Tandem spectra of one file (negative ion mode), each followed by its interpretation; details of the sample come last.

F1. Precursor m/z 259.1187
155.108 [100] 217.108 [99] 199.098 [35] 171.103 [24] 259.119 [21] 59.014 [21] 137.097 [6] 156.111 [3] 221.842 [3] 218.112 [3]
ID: Composition C12H19O6-; not identified further. Energy setting: 27.5.
Peak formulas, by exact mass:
  59.014 = C2H3O2-
  137.097 = C9H13O-
  155.108 = C9H15O2-
  171.103 = C9H15O3- loss of C3H4O3
  199.098 = C10H15O4- loss of C2H4O2
  217.108 = C10H17O5- loss of C2H2O
  259.119 = C12H19O6- precursor

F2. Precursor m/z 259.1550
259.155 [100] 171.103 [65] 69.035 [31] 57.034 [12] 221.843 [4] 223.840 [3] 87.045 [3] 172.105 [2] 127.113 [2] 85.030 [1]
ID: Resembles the [M-H]- spectrum of FA 18:2;O3 (m/z 327.2177); the precursor differs by -C5H8. 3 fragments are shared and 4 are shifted. Ion C13H23O5-, neutral C13H24O5. The formula is firmer than the structure. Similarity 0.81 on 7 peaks. Energy setting: 27.5.
Peak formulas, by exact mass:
  57.034 = C3H5O-
  69.035 = C4H5O-
  87.045 = C4H7O2-
  171.103 = C9H15O3- loss of C4H8O2
  259.155 = C13H23O5- precursor

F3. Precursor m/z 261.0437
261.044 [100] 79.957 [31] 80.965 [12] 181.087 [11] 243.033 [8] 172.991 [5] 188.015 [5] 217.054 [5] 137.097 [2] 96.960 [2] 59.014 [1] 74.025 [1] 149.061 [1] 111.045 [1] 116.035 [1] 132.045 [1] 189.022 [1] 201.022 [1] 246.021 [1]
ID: C10H13O6S-; most likely C10H14O6S as [M-H]-. No structure assigned. Energy setting: 27.5.
Peak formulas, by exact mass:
  59.014 = C2H3O2-
  80.965 = HO3S-
  96.960 = HO4S-
  137.097 = C9H13O-
  172.991 = C6H5O4S- loss of C4H8O2
  181.087 = C10H13O3- loss of SO3
  188.015 = C7H8O4S-•
  217.054 = C9H13O4S- loss of CO2
  243.033 = C10H11O5S- loss of H2O
  261.044 = C10H13O6S- precursor

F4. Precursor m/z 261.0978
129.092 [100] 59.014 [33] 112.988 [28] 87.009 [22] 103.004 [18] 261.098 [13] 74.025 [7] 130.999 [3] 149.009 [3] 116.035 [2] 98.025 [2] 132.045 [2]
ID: C11H17O7-; most likely C11H18O7 as [M-H]-. No structure assigned. Energy setting: 27.5.
Peak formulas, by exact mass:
  59.014 = C2H3O2-
  87.009 = C3H3O3-
  103.004 = C3H3O4-
  112.988 = C4HO4-
  129.092 = C7H13O2-
  261.098 = C11H17O7- precursor

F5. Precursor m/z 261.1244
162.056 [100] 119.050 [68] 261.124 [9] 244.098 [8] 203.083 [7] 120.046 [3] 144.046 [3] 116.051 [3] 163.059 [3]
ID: C14H17N2O3-; most likely C14H18N2O3 as [M-H]-. No structure assigned. Energy setting: 27.5.
Peak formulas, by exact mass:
  119.050 = C8H7O-
  162.056 = C9H8NO2- loss of C5H9NO
  203.083 = C11H11N2O2- loss of C3H6O
  244.098 = C14H14NO3- loss of NH3
  261.124 = C14H17N2O3- precursor

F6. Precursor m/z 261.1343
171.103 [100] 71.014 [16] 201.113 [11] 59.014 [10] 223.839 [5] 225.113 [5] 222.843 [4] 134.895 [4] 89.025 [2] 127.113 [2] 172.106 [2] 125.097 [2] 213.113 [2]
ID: Composition C12H21O6-; not identified further. Energy setting: 27.5.
Peak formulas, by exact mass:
  59.014 = C2H3O2-
  71.014 = C3H3O2-
  171.103 = C9H15O3- loss of C3H6O3
  201.113 = C10H17O4- loss of C2H4O2
  225.113 = C12H17O4- loss of 2 H2O

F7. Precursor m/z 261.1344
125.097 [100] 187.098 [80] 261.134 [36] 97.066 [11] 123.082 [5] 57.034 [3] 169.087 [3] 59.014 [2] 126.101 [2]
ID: Composition C12H21O6-; not identified further. Class: Hydroxy acids and derivatives. Energy setting: 27.5.
Peak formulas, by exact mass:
  97.066 = C6H9O-
  123.082 = C8H11O-
  125.097 = C8H13O-
  187.098 = C9H15O4- loss of C3H6O2
  261.134 = C12H21O6- precursor

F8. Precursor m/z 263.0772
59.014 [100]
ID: C10H15O8-; most likely C10H16O8 as [M-H]-. No structure assigned. Energy setting: 27.5.
Peak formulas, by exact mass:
  59.014 = C2H3O2-

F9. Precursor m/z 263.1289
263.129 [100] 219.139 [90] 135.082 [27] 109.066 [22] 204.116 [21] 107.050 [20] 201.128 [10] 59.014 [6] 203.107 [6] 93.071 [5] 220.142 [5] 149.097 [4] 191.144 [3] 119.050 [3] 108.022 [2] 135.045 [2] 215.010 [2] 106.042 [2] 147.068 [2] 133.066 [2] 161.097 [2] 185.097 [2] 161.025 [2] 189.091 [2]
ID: Composition C15H19O4-; not identified further. Energy setting: 27.5.
Peak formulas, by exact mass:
  59.014 = C2H3O2-
  93.071 = C7H9-
  107.050 = C7H7O-
  109.066 = C7H9O-
  135.082 = C9H11O-
  149.097 = C10H13O-
  201.128 = C14H17O- loss of CH2O3
  203.107 = C13H15O2- loss of C2H4O2
  204.116 = C13H16O2-•
  219.139 = C14H19O2- loss of CO2
  263.129 = C15H19O4- precursor

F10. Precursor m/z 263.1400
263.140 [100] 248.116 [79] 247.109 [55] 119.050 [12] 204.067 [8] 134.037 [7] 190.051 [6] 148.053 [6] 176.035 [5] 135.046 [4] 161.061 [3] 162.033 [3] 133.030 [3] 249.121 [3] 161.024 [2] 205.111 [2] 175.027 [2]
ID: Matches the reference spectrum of Feruloylputrescine. Formula C14H20N2O3, ion [M-H]-, structure c1c(C=CC(=O)NCCCCN)ccc(O)c1OC. Belongs to Phenylpropanoids and polyketides / Cinnamic acids and derivatives. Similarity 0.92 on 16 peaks. Energy setting: 27.5.
Peak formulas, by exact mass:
  133.030 = C8H5O2-
  135.046 = C8H7O2-
  161.024 = C9H5O3-
  161.061 = C10H9O2-
  176.035 = C9H6NO3- loss of C5H13N
  190.051 = C10H8NO3- loss of C4H11N
  204.067 = C11H10NO3- loss of C3H9N
  247.109 = C13H15N2O3- loss of CH4
  248.116 = C13H16N2O3-•
  263.140 = C14H19N2O3- precursor

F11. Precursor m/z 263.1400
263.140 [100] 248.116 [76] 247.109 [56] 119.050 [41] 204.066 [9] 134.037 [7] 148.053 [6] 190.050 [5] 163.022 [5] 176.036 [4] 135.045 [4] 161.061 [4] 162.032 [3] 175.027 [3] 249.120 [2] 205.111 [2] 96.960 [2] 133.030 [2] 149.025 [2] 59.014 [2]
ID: Formula C14H20N2O3, ion [M-H]-. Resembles Feruloylputrescine (COc1cc(C=CC(=O)NCCCCN)ccc1O) but not peak for peak; possibly an isomer. Class: Phenylpropanoids and polyketides > Cinnamic acids and derivatives. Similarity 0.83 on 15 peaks. Energy setting: 27.5.
Peak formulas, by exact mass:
  133.030 = C8H5O2-
  135.045 = C8H7O2-
  161.061 = C10H9O2-
  176.036 = C9H6NO3- loss of C5H13N
  190.050 = C10H8NO3- loss of C4H11N
  204.066 = C11H10NO3- loss of C3H9N
  247.109 = C13H15N2O3- loss of CH4
  248.116 = C13H16N2O3-•
  263.140 = C14H19N2O3- precursor

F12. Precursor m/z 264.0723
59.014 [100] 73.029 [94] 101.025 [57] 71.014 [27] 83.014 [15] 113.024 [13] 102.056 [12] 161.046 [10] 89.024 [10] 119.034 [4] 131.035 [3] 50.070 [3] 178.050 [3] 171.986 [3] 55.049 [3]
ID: Tentative composition C9H14NO8-. Energy setting: 27.5.
Peak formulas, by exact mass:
  59.014 = C2H3O2-
  71.014 = C3H3O2-
  73.029 = C3H5O2-
  83.014 = C4H3O2-
  89.024 = C3H5O3-
  101.025 = C4H5O3-
  102.056 = C4H8NO2-
  113.024 = C5H5O3-
  161.046 = C6H9O5-
Chance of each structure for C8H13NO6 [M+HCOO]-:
  N#CCOC1OC(CO)C(O)C(O)C1O: 0.15
  N#CCOCC1OC(O)C(O)C(O)C1O (in silico): 0.04
  none of these: 0.81

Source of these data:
Study organism: Sagittaria trifolia
Instrument: Q Exactive
Project: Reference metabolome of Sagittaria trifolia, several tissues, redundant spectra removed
